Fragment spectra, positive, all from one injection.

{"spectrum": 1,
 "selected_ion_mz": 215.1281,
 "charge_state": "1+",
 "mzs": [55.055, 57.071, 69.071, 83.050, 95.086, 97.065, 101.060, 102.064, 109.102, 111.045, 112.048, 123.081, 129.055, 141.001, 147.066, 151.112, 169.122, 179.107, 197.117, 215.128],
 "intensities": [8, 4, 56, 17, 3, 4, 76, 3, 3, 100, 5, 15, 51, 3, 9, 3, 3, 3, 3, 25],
 "assignment": ["C4H7+", "", "C5H9+", "C5H7O+", "", "C6H9O+", "C5H9O2+", "", "", "C6H7O2+", "", "C8H11O+ (C3H8O3 lost)", "C6H9O3+ (C5H10O lost)", "", "C6H11O4+ (C5H8 lost)", "", "", "", "", "C11H19O4+ precursor"]}
Interpretation: Ion formula C11H19O4+; adduct and structure open. (p = 1.00). Retention 16.6 min.

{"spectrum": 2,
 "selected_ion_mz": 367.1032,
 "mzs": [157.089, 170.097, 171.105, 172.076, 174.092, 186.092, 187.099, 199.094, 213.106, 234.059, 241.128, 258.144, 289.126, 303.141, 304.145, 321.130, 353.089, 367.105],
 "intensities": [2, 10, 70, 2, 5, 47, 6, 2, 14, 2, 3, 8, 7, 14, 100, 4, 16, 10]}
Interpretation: No confident match or formula. Retention 16.6 min.

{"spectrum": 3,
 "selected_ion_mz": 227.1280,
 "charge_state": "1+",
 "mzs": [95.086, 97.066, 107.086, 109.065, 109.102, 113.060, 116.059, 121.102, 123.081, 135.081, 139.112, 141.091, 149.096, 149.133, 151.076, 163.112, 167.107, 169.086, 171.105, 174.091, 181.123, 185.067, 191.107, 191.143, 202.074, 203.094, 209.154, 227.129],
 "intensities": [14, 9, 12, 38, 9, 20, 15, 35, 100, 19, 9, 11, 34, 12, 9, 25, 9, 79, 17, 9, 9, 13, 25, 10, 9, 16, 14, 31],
 "assignment": ["C7H11+", "C6H9O+", "C8H11+", "C7H9O+", "C8H13+", "C6H9O2+", "", "C9H13+", "C8H11O+", "C9H11O+ (C3H8O3 lost)", "C9H15O+ (C3H4O3 lost)", "C8H13O2+ (C4H6O2 lost)", "C10H13O+ (C2H6O3 lost)", "C11H17+ (CH2O4 lost)", "C9H11O2+ (C3H8O2 lost)", "C11H15O+ (CH2O2 + H2O lost)", "C10H15O2+ (C2H4O2 lost)", "C9H13O3+ (C3H6O lost)", "", "", "C11H17O2+ (CH2O2 lost)", "", "C12H15O2+ (2 H2O lost)", "", "", "", "", "C12H19O4+ precursor"]}
Interpretation: C12H19O4+; most likely C12H18O4 as [M+H]+. No structure assigned. (p = 0.82). Retention 16.6 min.

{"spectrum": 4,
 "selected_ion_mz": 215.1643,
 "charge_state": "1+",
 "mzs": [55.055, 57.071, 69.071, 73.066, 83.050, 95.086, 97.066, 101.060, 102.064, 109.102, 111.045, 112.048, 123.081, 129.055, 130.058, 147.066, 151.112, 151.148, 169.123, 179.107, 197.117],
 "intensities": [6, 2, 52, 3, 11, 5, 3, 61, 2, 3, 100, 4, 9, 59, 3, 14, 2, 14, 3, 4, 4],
 "assignment": ["C4H7+", "", "C5H9+", "", "C5H7O+", "C7H11+", "", "C5H9O2+", "", "", "C6H7O2+", "", "", "C6H9O3+ (C6H14 lost)", "", "", "", "C11H19+ (CH2O2 + H2O lost)", "", "", ""]}
Interpretation: C12H23O3+; most likely C12H22O3 as [M+H]+. No structure assigned. (p = 0.91). Retention 16.7 min.

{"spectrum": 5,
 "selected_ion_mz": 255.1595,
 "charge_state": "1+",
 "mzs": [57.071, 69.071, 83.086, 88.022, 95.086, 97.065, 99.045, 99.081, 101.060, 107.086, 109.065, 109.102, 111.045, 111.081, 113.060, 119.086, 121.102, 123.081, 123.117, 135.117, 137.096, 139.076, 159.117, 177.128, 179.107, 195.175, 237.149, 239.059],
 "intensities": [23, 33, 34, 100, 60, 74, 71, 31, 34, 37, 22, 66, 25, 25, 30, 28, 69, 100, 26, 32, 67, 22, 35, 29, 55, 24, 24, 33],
 "assignment": ["C4H9+", "C5H9+", "C6H11+", "", "C7H11+", "C6H9O+", "C5H7O2+", "C6H11O+", "C5H9O2+", "C8H11+", "C7H9O+", "C8H13+", "C6H7O2+", "C7H11O+", "C6H9O2+", "C9H11+", "C9H13+", "C8H11O+", "C9H15+", "C10H15+", "C9H13O+", "C8H11O2+", "C12H15+ (C2H8O4 lost)", "C12H17O+ (C2H6O3 lost)", "C11H15O2+ (C3H8O2 lost)", "", "", ""]}
Interpretation: Ion formula C14H23O4+; adduct and structure open. (p = 0.99). Retention 16.7 min.

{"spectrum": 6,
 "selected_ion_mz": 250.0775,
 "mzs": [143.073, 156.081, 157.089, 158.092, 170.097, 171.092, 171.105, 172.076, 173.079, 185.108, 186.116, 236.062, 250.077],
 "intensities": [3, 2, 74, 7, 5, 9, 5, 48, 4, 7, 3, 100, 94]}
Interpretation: No annotation. Retention 16.8 min.

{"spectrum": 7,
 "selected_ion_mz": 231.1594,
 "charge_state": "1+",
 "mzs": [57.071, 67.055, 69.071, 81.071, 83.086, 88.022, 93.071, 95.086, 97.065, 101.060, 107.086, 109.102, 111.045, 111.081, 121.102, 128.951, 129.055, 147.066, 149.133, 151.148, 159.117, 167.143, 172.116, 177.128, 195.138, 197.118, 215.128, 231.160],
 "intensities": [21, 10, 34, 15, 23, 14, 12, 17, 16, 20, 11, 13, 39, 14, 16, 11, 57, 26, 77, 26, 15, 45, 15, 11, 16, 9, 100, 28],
 "assignment": ["C4H9+", "C5H7+", "C5H9+", "C6H9+", "C6H11+", "", "C7H9+", "C7H11+", "C6H9O+", "C5H9O2+", "C8H11+", "C8H13+", "C6H7O2+", "C7H11O+", "C9H13+", "", "C6H9O3+", "C6H11O4+ (C6H12 lost)", "C11H17+ (CH6O4 lost)", "C11H19+ (CH4O4 lost)", "C12H15+ (H8O4 lost)", "C11H19O+ (CH2O2 + H2O lost)", "", "C12H17O+ (3 H2O lost)", "C12H19O2+ (2 H2O lost)", "C11H17O3+ (CH6O lost)", "C11H19O4+ (CH4 lost)", "C12H23O4+ precursor"]}
Interpretation: C12H23O4+; most likely C12H22O4 as [M+H]+. No structure assigned. Class: Fatty Acyls. (p = 1.00). Retention 16.8 min.
Possible structures for C12H22O4 [M+H]+ (probability): Dodecanedioic acid, O=C(O)CCCCCCCCCCC(=O)O 30% | other 70%

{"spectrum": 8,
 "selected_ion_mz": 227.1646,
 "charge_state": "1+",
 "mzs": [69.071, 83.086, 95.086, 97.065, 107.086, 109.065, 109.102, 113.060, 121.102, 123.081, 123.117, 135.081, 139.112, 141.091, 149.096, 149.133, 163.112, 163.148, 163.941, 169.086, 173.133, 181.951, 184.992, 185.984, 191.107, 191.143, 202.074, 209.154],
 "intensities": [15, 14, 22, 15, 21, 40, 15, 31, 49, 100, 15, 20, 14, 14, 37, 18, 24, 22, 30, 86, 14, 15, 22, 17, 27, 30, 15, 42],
 "assignment": ["C5H9+", "C6H11+", "C7H11+", "C6H9O+", "C8H11+", "C7H9O+", "C8H13+", "C6H9O2+", "C9H13+", "C8H11O+", "C9H15+", "", "C9H15O+ (C4H8O2 lost)", "C8H13O2+ (C5H10O lost)", "C10H13O+ (C3H10O2 lost)", "C11H17+ (C2H6O3 lost)", "C11H15O+ (C2H8O2 lost)", "C12H19+ (CH2O2 + H2O lost)", "", "C9H13O3+ (C4H10 lost)", "C13H17+ (3 H2O lost)", "", "", "", "", "C13H19O+ (2 H2O lost)", "", "C13H21O2+ (H2O lost)"]}
Interpretation: Ion formula C13H23O3+; adduct and structure open. (p = 1.00). Retention 16.9 min.

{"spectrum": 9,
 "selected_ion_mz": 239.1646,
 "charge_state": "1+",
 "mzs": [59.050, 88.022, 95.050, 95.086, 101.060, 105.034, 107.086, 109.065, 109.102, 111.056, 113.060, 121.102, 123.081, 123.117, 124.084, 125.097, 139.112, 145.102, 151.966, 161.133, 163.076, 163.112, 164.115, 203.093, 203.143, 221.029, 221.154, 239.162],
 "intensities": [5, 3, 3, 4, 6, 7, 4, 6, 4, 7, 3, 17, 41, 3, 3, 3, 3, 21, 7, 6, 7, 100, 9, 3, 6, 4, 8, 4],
 "assignment": ["C3H7O+", "", "", "", "C5H9O2+", "C7H5O+", "", "C7H9O+", "C8H13+", "", "", "C9H13+", "C8H11O+", "", "", "", "", "C11H13+ (C3H10O3 lost)", "", "C12H17+ (C2H6O3 lost)", "", "C11H15O+ (C3H8O2 lost)", "", "", "C14H19O+ (2 H2O lost)", "", "C14H21O2+ (H2O lost)", ""]}
Interpretation: Ion formula C14H23O3+; adduct and structure open. (p = 1.00). Retention 16.9 min.

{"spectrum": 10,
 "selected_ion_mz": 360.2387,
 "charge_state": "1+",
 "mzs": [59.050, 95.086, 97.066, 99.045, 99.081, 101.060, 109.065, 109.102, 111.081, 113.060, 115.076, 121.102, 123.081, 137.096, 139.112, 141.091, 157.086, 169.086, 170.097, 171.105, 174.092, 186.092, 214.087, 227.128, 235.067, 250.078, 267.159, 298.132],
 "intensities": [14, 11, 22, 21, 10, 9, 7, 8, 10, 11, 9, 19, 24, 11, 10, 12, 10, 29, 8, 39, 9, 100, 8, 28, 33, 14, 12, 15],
 "assignment": ["C3H7O+", "C7H11+", "C6H9O+", "C5H7O2+", "C6H11O+", "C5H9O2+", "C7H9O+", "C8H13+", "C7H11O+", "C6H9O2+", "C6H11O2+", "C9H13+", "C8H11O+", "C9H13O+", "C9H15O+", "C8H13O2+", "C8H13O3+", "C9H13O3+", "", "", "", "C12H12NO+", "", "C12H19O4+", "", "", "", ""]}
Interpretation: Ion formula C18H34NO6+; adduct and structure open. (p = 0.90). Retention 17.0 min.

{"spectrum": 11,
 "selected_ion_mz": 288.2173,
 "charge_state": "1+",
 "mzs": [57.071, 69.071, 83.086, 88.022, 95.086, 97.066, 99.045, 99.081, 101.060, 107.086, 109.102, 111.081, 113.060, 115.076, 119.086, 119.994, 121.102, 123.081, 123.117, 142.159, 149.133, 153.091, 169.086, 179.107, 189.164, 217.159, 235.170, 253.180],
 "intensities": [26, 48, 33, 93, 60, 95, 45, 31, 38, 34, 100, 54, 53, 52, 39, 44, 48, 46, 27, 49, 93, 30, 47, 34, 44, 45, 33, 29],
 "assignment": ["C4H9+", "C5H9+", "C6H11+", "", "C7H11+", "C6H9O+", "C5H7O2+", "C6H11O+", "C5H9O2+", "C8H11+", "C8H13+", "C7H11O+", "C6H9O2+", "C6H11O2+", "C9H11+", "", "C9H13+", "C8H11O+", "C9H15+", "", "C11H17+", "C9H13O2+", "", "", "C14H21+ (CH9NO4 lost)", "C15H21O+ (H9NO3 lost)", "C15H23O2+ (2 H2O + NH3 lost)", "C15H25O3+ (H2O + NH3 lost)"]}
Interpretation: Ion formula C15H30NO4+; adduct and structure open. (p = 1.00). Retention 17.0 min.

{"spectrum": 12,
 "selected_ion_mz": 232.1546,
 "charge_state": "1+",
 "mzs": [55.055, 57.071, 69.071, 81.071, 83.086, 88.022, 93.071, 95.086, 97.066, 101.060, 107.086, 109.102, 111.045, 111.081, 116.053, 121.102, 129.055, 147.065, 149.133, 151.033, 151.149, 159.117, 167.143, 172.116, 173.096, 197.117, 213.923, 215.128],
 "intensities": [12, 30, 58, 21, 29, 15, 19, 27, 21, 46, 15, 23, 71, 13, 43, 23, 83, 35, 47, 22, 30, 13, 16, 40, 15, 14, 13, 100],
 "assignment": ["C4H7+", "C4H9+", "C5H9+", "C6H9+", "C6H11+", "", "C7H9+", "C7H11+", "C6H9O+", "C5H9O2+", "C8H11+", "C8H13+", "C6H7O2+", "C7H11O+", "", "C9H13+", "C6H9O3+", "C6H11O4+ (C5H11N lost)", "", "", "", "", "", "", "", "C11H17O3+ (H2O + NH3 lost)", "", "C11H19O4+ (NH3 lost)"]}
Interpretation: C11H22NO4+; most likely C11H18O4 as [M+NH4]+. No structure assigned. (p = 0.98). Retention 17.0 min.
Possible structures for C11H18O4 [M+NH4]+ (probability): 3,3-dimethyl-1,5-dioxacycloundecane-6,11-dione, CC1(C)COC(=O)CCCCC(=O)OC1 30% | 1,7-dioxacyclotridecane-8,13-dione, O=C1CCCCC(=O)OCCCCCO1 10% | 2-butyl-1,3-dioxonane-4,9-dione, CCCCC1OC(=O)CCCCC(=O)O1 4% | 2-tert-butyl-1,3-dioxonane-4,9-dione, CC(C)(C)C1OC(=O)CCCCC(=O)O1 4% | other 52%

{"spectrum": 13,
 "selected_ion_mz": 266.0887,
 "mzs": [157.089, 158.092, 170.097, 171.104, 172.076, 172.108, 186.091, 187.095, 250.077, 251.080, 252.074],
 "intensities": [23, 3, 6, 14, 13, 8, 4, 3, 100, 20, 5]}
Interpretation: Not annotated. Retention 17.1 min.

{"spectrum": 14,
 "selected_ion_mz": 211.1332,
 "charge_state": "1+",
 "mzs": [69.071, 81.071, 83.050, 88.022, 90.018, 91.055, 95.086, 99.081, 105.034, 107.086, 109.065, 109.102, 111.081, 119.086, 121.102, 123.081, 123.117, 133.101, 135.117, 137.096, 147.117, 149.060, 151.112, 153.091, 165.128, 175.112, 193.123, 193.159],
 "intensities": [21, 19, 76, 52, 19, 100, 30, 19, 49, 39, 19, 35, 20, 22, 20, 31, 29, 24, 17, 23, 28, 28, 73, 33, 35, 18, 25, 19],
 "assignment": ["C5H9+", "C6H9+", "C5H7O+", "", "", "C7H7+", "C7H11+", "C6H11O+", "C7H5O+", "C8H11+", "C7H9O+", "C8H13+", "C7H11O+", "C9H11+ (C3H8O3 lost)", "C9H13+ (C3H6O3 lost)", "C8H11O+ (C4H8O2 lost)", "C9H15+ (C3H4O3 lost)", "C10H13+ (C2H6O3 lost)", "C10H15+ (C2H4O3 lost)", "C9H13O+ (C3H6O2 lost)", "C11H15+ (CH2O2 + H2O lost)", "C9H9O2+ (C3H10O lost)", "C10H15O+ (C2H4O2 lost)", "C9H13O2+ (C3H6O lost)", "C11H17O+ (CH2O2 lost)", "C12H15O+ (2 H2O lost)", "C12H17O2+ (H2O lost)", ""]}
Interpretation: Ion formula C12H19O3+; adduct and structure open. (p = 1.00). Retention 17.1 min.

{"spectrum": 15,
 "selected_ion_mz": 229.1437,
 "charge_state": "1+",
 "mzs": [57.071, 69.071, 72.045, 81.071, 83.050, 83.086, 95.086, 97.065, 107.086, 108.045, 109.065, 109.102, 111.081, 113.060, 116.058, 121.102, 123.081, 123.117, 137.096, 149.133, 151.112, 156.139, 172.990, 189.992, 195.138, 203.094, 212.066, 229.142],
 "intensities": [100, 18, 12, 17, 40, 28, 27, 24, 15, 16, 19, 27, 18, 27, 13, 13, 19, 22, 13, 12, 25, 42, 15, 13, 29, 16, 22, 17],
 "assignment": ["C4H9+", "C5H9+", "", "C6H9+", "C5H7O+", "C6H11+", "C7H11+", "C6H9O+", "C8H11+", "", "C7H9O+", "C8H13+", "C7H11O+", "C6H9O2+", "", "C9H13+", "C8H11O+", "C9H15+", "C9H13O+ (C3H8O3 lost)", "C11H17+ (CH4O4 lost)", "C10H15O+ (C2H6O3 lost)", "", "", "", "", "", "", "C12H21O4+ precursor"]}
Interpretation: C12H21O4+; most likely C12H20O4 as [M+H]+. No structure assigned. (p = 0.91). Retention 17.1 min.

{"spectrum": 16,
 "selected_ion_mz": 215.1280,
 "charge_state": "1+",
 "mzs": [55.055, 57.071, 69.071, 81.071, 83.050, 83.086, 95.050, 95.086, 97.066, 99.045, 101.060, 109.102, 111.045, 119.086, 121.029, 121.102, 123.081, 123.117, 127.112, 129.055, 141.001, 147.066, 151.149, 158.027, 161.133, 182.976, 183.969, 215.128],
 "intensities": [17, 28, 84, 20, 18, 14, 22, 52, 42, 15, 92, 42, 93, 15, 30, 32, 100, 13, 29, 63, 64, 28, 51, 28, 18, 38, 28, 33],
 "assignment": ["C4H7+", "C4H9+", "C5H9+", "C6H9+", "C5H7O+", "C6H11+", "C6H7O+", "C7H11+", "C6H9O+", "C5H7O2+", "C5H9O2+", "C8H13+", "C6H7O2+", "C9H11+ (C2H8O4 lost)", "", "C9H13+ (C2H6O4 lost)", "C8H11O+ (C3H8O3 lost)", "C9H15+ (C2H4O4 lost)", "C8H15O+ (C3H4O3 lost)", "C6H9O3+ (C5H10O lost)", "", "C6H11O4+ (C5H8 lost)", "", "", "", "", "", "C11H19O4+ precursor"]}
Interpretation: C11H19O4+; most likely C11H18O4 as [M+H]+. No structure assigned. (p = 0.93). Retention 17.1 min.
Possible structures for C11H18O4 [M+H]+ (probability): 6-(3-methylbut-2-enoxy)-6-oxohexanoic acid, CC(C)=CCOC(=O)CCCCC(=O)O 19% | 3,3-dimethyl-1,5-dioxacycloundecane-6,11-dione, CC1(C)COC(=O)CCCCC(=O)OC1 7% | C=CCCCOC(=O)CCCCC(=O)O (in silico) 6% | other 68%

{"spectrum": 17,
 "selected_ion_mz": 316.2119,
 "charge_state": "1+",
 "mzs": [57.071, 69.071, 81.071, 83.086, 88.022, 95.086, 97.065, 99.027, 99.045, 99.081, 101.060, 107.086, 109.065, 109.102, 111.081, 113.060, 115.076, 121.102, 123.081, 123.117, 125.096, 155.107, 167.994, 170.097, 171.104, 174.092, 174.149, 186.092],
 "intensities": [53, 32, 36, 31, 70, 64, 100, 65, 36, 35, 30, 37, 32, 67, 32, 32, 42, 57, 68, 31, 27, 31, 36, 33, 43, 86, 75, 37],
 "assignment": ["C4H9+", "C5H9+", "C6H9+", "C6H11+", "", "C7H11+", "C6H9O+", "", "C5H7O2+", "C6H11O+", "C5H9O2+", "C8H11+", "C7H9O+", "C8H13+", "C7H11O+", "C6H9O2+", "C6H11O2+", "C9H13+", "C8H11O+", "C9H15+", "C8H13O+", "C9H15O2+", "", "", "", "", "C9H20NO2+", ""]}
Interpretation: Ion formula C16H30NO5+; adduct and structure open. (p = 0.97). Retention 17.1 min.

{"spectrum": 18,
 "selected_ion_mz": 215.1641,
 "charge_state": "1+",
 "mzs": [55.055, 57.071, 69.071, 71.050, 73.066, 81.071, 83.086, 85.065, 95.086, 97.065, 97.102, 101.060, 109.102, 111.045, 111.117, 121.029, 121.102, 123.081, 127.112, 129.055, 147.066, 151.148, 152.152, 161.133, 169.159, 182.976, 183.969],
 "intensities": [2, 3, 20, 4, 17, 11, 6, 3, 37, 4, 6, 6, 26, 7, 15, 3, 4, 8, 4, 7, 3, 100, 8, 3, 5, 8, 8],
 "assignment": ["", "", "C5H9+", "", "C4H9O+", "C6H9+", "C6H11+", "", "C7H11+", "", "C7H13+", "C5H9O2+", "C8H13+", "C6H7O2+", "C8H15+", "", "", "", "", "C6H9O3+ (C6H14 lost)", "", "C11H19+ (CH2O2 + H2O lost)", "", "", "C11H21O+ (CH2O2 lost)", "", ""]}
Interpretation: C12H23O3+; most likely C12H22O3 as [M+H]+. No structure assigned. (p = 0.97). Retention 17.2 min.

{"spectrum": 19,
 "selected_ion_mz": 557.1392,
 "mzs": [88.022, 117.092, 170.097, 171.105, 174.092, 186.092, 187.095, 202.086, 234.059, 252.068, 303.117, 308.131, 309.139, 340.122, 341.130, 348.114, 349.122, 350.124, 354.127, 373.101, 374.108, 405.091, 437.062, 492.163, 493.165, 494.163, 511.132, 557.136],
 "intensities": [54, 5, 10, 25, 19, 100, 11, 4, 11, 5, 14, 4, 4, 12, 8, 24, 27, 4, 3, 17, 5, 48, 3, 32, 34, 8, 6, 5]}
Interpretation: Unassigned. Retention 17.3 min.

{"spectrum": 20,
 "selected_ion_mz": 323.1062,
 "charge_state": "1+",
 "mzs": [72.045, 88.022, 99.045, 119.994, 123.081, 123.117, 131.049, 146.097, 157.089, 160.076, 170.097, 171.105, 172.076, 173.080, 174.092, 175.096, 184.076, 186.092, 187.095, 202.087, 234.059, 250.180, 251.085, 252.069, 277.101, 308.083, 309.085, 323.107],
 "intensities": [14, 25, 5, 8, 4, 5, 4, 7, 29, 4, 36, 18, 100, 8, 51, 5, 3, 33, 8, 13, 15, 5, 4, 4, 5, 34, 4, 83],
 "assignment": ["C3H6NO+", "C3H6NS+", "C5H7O2+", "", "C8H11O+", "C9H15+", "C9H7O+", "C10H12N+", "C11H11N+•", "", "", "", "C11H10NO+", "", "", "", "", "C12H12NO+", "", "C12H12NO2+", "C12H12NO2S+ (C3H7NO2 lost)", "", "", "", "C14H17N2O2S+ (CH2O2 lost)", "C14H16N2O4S+•", "", "C15H19N2O4S+ precursor"]}
Interpretation: C15H19N2O4S+; most likely C15H18N2O4S as [M+H]+. No structure assigned. Class: Naphthalenes. (p = 0.92). Retention 17.4 min.
Possible structures for C15H18N2O4S [M+H]+ (probability): CN(C)c1cccc2c(S(=O)(=O)N(C)CC(=O)O)cccc12 40% | CC(NS(=O)(=O)c1cccc2c(N(C)C)cccc12)C(=O)O 19% | other 41%

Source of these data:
Source given for the study: environmental samples
Study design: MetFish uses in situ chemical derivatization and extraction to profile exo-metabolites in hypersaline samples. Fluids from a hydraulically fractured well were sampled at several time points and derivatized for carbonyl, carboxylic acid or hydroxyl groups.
Sample metadata: material: fracking fluid; method: amino acid targeted analysis
Dataset: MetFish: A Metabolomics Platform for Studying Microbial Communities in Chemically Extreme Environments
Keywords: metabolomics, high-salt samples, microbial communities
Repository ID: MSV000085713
